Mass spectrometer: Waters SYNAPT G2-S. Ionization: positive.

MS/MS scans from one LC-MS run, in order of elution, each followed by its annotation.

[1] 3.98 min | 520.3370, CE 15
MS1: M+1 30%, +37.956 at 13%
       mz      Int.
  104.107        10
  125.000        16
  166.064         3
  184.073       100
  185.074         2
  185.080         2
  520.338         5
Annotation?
[M+H]+ of LPC 18:2, C26H50NO7P (rule-based lipid annotation). Double-bond position and branching are not determined.

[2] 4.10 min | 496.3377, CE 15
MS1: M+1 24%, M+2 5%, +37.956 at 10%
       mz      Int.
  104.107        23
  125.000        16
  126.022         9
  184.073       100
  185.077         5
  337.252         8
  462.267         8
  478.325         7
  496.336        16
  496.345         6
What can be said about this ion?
Fragment formulas: 184.073 C5H15NO4P+, 125.000 C2H6O4P+, 104.107 C5H14NO+. Lipid: LPC 16:0 (C24H50NO7P, [M+H]+). The spectrum gives chain length, not branching or attachment site.

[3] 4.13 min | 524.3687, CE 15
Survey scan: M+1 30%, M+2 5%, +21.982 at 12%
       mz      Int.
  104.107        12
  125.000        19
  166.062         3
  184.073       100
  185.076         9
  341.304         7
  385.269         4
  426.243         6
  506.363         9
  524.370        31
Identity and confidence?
Fragments: 184.073 C5H15NO4P+, 125.000 C2H6O4P+, 104.107 C5H14NO+. LPC 18:0, C26H54NO7P, [M+H]+; lysophosphatidylcholine by its class-specific fragments. The spectrum gives chain length, not branching or attachment site.

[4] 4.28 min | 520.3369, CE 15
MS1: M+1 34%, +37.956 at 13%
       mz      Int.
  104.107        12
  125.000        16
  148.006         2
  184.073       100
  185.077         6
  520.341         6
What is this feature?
lysophosphatidylcholine; LPC 18:2; C26H50NO7P; [M+H]+. The chain is known only by its carbons and double bonds.

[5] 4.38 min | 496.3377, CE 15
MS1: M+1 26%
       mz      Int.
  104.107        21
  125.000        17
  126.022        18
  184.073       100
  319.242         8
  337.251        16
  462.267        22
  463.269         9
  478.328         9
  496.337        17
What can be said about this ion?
Fragment formulas: 184.073 C5H15NO4P+, 125.000 C2H6O4P+, 104.107 C5H14NO+. Fragments are those of a lysophosphatidylcholine. Mass fits LPC 16:0, C24H50NO7P, as [M+H]+. The spectrum gives chain length, not branching or attachment site.

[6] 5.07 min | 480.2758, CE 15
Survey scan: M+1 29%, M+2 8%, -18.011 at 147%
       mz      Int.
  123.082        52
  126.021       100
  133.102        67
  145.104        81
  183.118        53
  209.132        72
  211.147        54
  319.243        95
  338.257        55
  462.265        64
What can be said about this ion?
The ion is C26H42NO5S+. Class: Steroids and steroid derivatives. Estimated probability 0.92.

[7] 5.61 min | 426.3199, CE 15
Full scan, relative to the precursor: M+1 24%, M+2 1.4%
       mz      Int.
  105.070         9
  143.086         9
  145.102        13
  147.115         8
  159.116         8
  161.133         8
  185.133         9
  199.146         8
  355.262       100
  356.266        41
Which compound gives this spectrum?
[M+NH4]+ of C24H40O5: cholic acid, CC(CCC(=O)O)C1CCC2C3C(O)CC4CC(O)CCC4(C)C3CC(O)C12C, or an isomer much like it. Class: Steroids and steroid derivatives. Estimated probability 0.97.
Candidates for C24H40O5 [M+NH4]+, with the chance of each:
cholic acid, CC(CCC(=O)O)C1CCC2C3C(O)CC4CC(O)CCC4(C)C3CC(O)C12C 0.44
Muricholic acid, CC(CCC(=O)O)C1CCC2C3C(O)C(O)C4CC(O)CCC4(C)C3CCC12C 0.10
CC(CCC(=O)O)C1C(O)CC2C3C(O)CC4CCCCC4(C)C3CC(O)C21C 0.07
CC(CCC(=O)O)C1CC(O)C2C3CCC4CC(O)CCC4(C)C3C(O)CC12C 0.05
1,3,12-Trihydroxycholan-24-oic acid, CC(CCC(=O)O)C1CCC2C3CCC4CC(O)CC(O)C4(C)C3CC(O)C12C 0.04
none of these 0.30

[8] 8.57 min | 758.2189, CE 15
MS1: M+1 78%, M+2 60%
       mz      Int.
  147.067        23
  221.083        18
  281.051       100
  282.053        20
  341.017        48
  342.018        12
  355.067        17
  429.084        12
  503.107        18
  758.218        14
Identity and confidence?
Unknown.

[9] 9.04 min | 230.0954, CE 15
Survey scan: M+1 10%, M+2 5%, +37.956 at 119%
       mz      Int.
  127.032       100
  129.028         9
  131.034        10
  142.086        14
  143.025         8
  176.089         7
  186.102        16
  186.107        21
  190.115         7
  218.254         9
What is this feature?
Peaks explained: 186.107 C8H16N3S+, 142.086 C7H12NO2+, 127.032 C5H7N2S+. The ion is C9H16N3O2S+. Class: Carboxylic acids and derivatives. Estimated probability 0.98.

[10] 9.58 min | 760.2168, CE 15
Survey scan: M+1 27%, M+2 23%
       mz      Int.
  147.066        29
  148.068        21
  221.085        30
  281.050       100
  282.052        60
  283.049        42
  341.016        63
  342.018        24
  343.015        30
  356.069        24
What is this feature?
Unknown.

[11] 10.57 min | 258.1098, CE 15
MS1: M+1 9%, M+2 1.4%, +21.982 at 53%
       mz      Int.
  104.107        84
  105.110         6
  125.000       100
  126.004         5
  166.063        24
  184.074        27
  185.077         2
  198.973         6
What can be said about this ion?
The ion is C8H21NO6P+. Class: Glycerophospholipids. Estimated probability 1.00.

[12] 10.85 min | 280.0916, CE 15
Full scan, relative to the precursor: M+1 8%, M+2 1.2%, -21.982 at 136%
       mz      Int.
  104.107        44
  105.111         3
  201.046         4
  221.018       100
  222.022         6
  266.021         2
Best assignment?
Assigned ions: 221.018 C5H11NaO6P+, 104.107 C5H14NO+. Glycero-3-phosphocholine, C[N+](C)(C)CCOP(=O)([O-])OCC(O)CO; C8H20NO6P, [M+Na]+. No standard was run. Class: Glycerophospholipids. Estimated probability 0.96.
Candidates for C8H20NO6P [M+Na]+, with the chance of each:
Glycero-3-phosphocholine, C[N+](C)(C)CCOP(=O)([O-])OCC(O)CO 0.96
none of these 0.04
